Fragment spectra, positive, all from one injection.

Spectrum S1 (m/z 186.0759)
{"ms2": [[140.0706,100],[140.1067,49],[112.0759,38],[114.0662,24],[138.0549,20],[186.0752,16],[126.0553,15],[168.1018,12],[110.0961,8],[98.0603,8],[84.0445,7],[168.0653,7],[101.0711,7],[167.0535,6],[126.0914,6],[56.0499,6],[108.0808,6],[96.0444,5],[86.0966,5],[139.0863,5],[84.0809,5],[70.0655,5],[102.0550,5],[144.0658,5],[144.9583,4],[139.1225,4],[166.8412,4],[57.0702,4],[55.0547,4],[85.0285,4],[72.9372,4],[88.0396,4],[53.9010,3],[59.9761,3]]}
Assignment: Fragments: 140.0706 C7H10NO2+, 138.0549 C7H8NO2+, 112.0759 C6H10NO+. The ion is C8H12NO4+. Retention 26 s.

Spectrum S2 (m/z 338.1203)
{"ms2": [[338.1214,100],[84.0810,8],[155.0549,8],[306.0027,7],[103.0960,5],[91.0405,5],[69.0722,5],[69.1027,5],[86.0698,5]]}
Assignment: No confident match or formula. Retention 27 s.

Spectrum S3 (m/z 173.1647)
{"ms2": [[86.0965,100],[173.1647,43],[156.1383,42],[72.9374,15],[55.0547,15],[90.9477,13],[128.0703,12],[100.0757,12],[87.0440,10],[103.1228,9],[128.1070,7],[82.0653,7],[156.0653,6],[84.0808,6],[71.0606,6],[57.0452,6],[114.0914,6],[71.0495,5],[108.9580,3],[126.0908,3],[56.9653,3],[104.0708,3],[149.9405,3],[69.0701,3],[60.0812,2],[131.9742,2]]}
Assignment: Fragment formulas: 156.1383 C9H18NO+, 86.0965 C5H12N+, 55.0547 C4H7+. Ion C9H21N2O+, likely [M+H]+ of C9H20N2O; structure open. Retention 28 s.

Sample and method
Source: Homo sapiens
Mass spectrometer: Q Exactive
Study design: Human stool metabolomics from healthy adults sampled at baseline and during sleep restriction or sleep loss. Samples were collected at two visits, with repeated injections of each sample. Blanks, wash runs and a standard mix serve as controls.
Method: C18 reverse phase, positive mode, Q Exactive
Extract: ethanol-water (9:1)
Material: stool
Treatment: sleep restriction/sleep loss
Time: visit 1
Title: ONR Primary - Stool
